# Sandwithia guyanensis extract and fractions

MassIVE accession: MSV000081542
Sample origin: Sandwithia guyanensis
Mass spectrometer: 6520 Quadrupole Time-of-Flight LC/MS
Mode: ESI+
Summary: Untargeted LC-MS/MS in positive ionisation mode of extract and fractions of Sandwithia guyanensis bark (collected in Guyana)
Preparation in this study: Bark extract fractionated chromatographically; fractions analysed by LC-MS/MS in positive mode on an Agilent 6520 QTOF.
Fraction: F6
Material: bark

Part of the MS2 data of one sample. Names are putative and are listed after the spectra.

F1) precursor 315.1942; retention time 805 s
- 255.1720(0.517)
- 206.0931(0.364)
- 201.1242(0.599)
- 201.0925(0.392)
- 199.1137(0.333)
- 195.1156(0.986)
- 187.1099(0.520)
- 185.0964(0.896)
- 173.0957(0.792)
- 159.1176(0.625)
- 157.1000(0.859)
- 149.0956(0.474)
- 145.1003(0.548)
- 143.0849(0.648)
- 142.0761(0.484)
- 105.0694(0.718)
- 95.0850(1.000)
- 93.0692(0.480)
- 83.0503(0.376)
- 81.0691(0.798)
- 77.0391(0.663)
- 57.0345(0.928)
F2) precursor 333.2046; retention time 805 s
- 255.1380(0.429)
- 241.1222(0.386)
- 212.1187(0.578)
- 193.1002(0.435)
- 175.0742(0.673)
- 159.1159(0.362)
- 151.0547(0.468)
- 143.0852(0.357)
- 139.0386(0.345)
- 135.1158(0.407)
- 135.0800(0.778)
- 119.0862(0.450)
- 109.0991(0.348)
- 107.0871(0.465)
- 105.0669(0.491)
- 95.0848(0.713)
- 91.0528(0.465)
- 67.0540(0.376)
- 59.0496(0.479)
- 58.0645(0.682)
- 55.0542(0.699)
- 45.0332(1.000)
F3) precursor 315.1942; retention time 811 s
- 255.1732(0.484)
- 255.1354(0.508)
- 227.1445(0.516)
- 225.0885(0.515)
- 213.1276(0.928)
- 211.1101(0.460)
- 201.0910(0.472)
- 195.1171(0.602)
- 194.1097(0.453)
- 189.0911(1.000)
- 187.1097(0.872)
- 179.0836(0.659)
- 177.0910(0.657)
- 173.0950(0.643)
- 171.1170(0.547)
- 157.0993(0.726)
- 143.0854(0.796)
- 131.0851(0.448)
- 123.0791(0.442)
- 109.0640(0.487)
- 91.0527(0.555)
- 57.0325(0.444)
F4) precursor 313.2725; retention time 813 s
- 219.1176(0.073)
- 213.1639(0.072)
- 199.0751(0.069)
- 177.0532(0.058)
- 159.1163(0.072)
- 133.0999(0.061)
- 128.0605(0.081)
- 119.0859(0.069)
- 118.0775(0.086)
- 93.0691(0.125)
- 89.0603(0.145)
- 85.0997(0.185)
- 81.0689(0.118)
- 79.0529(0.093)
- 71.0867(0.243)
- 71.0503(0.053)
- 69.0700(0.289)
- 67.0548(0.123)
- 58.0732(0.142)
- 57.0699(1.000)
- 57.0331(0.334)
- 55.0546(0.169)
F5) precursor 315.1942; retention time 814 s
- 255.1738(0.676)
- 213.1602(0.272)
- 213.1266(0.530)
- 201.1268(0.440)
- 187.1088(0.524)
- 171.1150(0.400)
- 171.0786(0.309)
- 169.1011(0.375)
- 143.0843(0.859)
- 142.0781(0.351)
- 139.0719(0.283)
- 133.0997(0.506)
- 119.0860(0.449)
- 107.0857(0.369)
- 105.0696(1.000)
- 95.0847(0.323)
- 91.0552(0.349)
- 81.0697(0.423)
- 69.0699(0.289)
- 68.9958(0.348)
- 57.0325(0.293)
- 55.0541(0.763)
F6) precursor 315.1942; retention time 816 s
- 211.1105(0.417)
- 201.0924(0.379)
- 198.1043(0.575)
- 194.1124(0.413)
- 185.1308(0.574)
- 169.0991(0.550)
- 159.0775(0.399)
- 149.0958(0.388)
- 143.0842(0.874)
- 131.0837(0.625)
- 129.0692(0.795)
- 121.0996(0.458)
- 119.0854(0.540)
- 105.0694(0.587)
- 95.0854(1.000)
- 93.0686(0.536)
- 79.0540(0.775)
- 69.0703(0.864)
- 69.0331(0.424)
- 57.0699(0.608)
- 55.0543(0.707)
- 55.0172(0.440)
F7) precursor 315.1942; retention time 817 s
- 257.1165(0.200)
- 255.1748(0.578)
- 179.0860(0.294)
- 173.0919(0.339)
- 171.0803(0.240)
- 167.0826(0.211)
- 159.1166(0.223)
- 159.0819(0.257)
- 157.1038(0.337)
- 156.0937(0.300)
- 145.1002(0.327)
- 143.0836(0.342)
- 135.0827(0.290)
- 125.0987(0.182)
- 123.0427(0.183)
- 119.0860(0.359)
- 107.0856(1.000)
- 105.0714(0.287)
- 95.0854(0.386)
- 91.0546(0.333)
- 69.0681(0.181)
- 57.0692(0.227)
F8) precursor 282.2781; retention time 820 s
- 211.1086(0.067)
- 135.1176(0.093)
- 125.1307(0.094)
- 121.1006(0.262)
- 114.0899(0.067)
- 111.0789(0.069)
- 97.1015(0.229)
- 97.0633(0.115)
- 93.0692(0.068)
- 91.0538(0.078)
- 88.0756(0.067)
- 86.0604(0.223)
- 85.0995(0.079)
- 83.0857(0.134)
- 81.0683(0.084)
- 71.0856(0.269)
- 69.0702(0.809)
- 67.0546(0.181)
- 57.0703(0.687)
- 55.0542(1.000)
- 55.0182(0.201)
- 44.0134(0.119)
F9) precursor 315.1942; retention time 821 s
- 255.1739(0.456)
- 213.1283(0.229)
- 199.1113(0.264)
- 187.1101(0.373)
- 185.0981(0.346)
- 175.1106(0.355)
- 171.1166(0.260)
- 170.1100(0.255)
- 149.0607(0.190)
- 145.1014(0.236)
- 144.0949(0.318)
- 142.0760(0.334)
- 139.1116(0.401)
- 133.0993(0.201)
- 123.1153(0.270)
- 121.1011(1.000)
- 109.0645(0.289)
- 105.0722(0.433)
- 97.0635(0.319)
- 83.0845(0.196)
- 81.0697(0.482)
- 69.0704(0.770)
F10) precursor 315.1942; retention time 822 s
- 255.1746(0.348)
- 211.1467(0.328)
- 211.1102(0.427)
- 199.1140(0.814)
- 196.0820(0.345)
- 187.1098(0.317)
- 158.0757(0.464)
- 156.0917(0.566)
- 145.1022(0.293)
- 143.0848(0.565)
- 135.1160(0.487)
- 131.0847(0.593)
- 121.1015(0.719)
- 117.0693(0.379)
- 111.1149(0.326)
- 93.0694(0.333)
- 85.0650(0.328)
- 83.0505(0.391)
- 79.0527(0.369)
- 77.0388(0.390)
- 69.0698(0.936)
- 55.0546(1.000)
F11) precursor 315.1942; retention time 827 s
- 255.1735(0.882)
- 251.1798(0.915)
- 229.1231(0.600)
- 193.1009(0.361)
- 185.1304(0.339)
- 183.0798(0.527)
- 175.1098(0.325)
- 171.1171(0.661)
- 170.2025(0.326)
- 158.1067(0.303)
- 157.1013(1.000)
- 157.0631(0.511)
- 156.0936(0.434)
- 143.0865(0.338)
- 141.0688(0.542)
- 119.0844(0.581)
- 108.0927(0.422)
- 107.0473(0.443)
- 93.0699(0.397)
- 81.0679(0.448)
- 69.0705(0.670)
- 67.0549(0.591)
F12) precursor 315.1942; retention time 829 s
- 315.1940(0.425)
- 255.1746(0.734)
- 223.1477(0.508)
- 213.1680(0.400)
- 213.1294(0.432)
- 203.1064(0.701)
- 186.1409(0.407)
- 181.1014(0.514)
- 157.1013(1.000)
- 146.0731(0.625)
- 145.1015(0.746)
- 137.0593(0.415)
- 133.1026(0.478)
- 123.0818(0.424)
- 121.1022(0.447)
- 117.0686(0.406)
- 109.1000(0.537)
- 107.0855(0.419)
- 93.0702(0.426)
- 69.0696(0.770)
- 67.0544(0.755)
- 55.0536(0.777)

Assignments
F1 (315.1942): Ion formula C20H27O3+; adduct and structure open.
Peak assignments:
  m/z 77.0391 C6H5+
  m/z 81.0691 C6H9+
  m/z 93.0692 C7H9+
  m/z 95.0850 C7H11+
  m/z 105.0694 C8H9+
  m/z 143.0849 C11H11+
  m/z 145.1003 C11H13+
  m/z 149.0956 C10H13O+
  m/z 159.1176 C12H15+
  m/z 173.0957 C12H13O+
  m/z 185.0964 C13H13O+
  m/z 206.0931 C12H14O3+•
F2 (333.2046): Ion formula C20H29O4+; adduct and structure open.
Peak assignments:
  m/z 45.0332 C2H5O+
  m/z 55.0542 C4H7+
  m/z 59.0496 C3H7O+
  m/z 67.0540 C5H7+
  m/z 95.0848 C7H11+
  m/z 119.0862 C9H11+
  m/z 135.0800 C9H11O+
  m/z 139.0386 C7H7O3+
  m/z 143.0852 C11H11+
  m/z 151.0547 C12H7+
  m/z 159.1159 C12H15+
  m/z 212.1187 C15H16O+•
  m/z 255.1380 C17H19O2+
F3 (315.1942): Ion formula C20H27O3+; adduct and structure open.
Peak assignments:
  m/z 109.0640 C7H9O+
  m/z 131.0851 C10H11+
  m/z 143.0854 C11H11+
  m/z 171.1170 C13H15+
  m/z 177.0910 C11H13O2+
  m/z 189.0911 C12H13O2+
  m/z 194.1097 C15H14+•
  m/z 195.1171 C15H15+
  m/z 201.0910 C13H13O2+
  m/z 213.1276 C15H17O+
F4 (313.2725): Ion formula C19H37O3+; adduct and structure open.
Peak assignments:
  m/z 55.0546 C4H7+
  m/z 57.0331 C3H5O+
  m/z 57.0699 C4H9+
  m/z 67.0548 C5H7+
  m/z 69.0700 C5H9+
  m/z 93.0691 C7H9+
  m/z 119.0859 C9H11+
  m/z 159.1163 C12H15+
F5 (315.1942): Ion formula C20H27O3+; adduct and structure open.
Peak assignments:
  m/z 55.0541 C4H7+
  m/z 69.0699 C5H9+
  m/z 81.0697 C6H9+
  m/z 91.0552 C7H7+
  m/z 95.0847 C7H11+
  m/z 105.0696 C8H9+
  m/z 107.0857 C8H11+
  m/z 119.0860 C9H11+
  m/z 142.0781 C11H10+•
  m/z 169.1011 C13H13+
  m/z 201.1268 C14H17O+
  m/z 213.1266 C15H17O+
  m/z 255.1738 C18H23O+
F6 (315.1942): Ion formula C20H27O3+; adduct and structure open.
Peak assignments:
  m/z 55.0172 C3H3O+
  m/z 55.0543 C4H7+
  m/z 57.0699 C4H9+
  m/z 69.0331 C4H5O+
  m/z 69.0703 C5H9+
  m/z 79.0540 C6H7+
  m/z 95.0854 C7H11+
  m/z 105.0694 C8H9+
  m/z 119.0854 C9H11+
  m/z 129.0692 C10H9+
  m/z 149.0958 C10H13O+
  m/z 198.1043 C14H14O+•
F7 (315.1942): Ion formula C20H27O3+; adduct and structure open.
Peak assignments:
  m/z 57.0692 C4H9+
  m/z 91.0546 C7H7+
  m/z 95.0854 C7H11+
  m/z 107.0856 C8H11+
  m/z 119.0860 C9H11+
  m/z 156.0937 C12H12+•
  m/z 159.1166 C12H15+
  m/z 171.0803 C12H11O+
  m/z 255.1748 C18H23O+
  m/z 257.1165 C16H17O3+
F8 (282.2781): Ion formula C18H36NO+; adduct and structure open.
Peak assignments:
  m/z 44.0134 CH2NO+
  m/z 55.0182 C3H3O+
  m/z 55.0542 C4H7+
  m/z 57.0703 C4H9+
  m/z 67.0546 C5H7+
  m/z 69.0702 C5H9+
  m/z 71.0856 C5H11+
  m/z 83.0857 C6H11+
  m/z 86.0604 C4H8NO+
  m/z 88.0756 C4H10NO+
  m/z 91.0538 C7H7+
  m/z 93.0692 C7H9+
  m/z 97.1015 C7H13+
  m/z 135.1176 C10H15+
F9 (315.1942): Ion formula C20H27O3+; adduct and structure open.
Peak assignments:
  m/z 69.0704 C5H9+
  m/z 81.0697 C6H9+
  m/z 109.0645 C7H9O+
  m/z 139.1116 C9H15O+
  m/z 145.1014 C11H13+
  m/z 149.0607 C9H9O2+
  m/z 170.1100 C13H14+•
  m/z 171.1166 C13H15+
  m/z 199.1113 C14H15O+
  m/z 213.1283 C15H17O+
  m/z 255.1739 C18H23O+
F10 (315.1942): Ion formula C20H27O3+; adduct and structure open.
Peak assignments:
  m/z 55.0546 C4H7+
  m/z 69.0698 C5H9+
  m/z 77.0388 C6H5+
  m/z 85.0650 C5H9O+
  m/z 93.0694 C7H9+
  m/z 117.0693 C9H9+
  m/z 131.0847 C10H11+
  m/z 135.1160 C10H15+
  m/z 143.0848 C11H11+
  m/z 255.1746 C18H23O+
Possible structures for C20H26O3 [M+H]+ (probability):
  0.13 Jolkinolide A, CC1=C2C(=CC3C4(C)CCCC(C)(C)C4CCC34OC24)OC1=O
  0.04 CC=C(C)C(=O)OCc1c(C)coc1CC1=CCCC(C)=C1C
  0.83 something else
F11 (315.1942): Ion formula C20H27O3+; adduct and structure open.
Peak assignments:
  m/z 67.0549 C5H7+
  m/z 69.0705 C5H9+
  m/z 93.0699 C7H9+
  m/z 143.0865 C11H11+
  m/z 156.0936 C12H12+•
  m/z 157.1013 C12H13+
  m/z 171.1171 C13H15+
  m/z 183.0798 C13H11O+
  m/z 229.1231 C15H17O2+
  m/z 251.1798 C19H23+
  m/z 255.1735 C18H23O+
F12 (315.1942): Ion formula C20H27O3+; adduct and structure open.
Peak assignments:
  m/z 55.0536 C4H7+
  m/z 67.0544 C5H7+
  m/z 69.0696 C5H9+
  m/z 93.0702 C7H9+
  m/z 107.0855 C8H11+
  m/z 137.0593 C8H9O2+
  m/z 145.1015 C11H13+
  m/z 146.0731 C10H10O+•
  m/z 157.1013 C12H13+
  m/z 181.1014 C14H13+
  m/z 186.1409 C14H18+•
  m/z 203.1064 C13H15O2+
  m/z 223.1477 C17H19+
  m/z 255.1746 C18H23O+
  m/z 315.1940 C20H27O3+ precursor
Possible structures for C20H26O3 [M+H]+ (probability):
  0.45 4-Oxoretinoic acid, CC(C=CC1=C(C)C(=O)CCC1(C)C)=CC=CC(C)=CC(=O)O
  0.55 something else
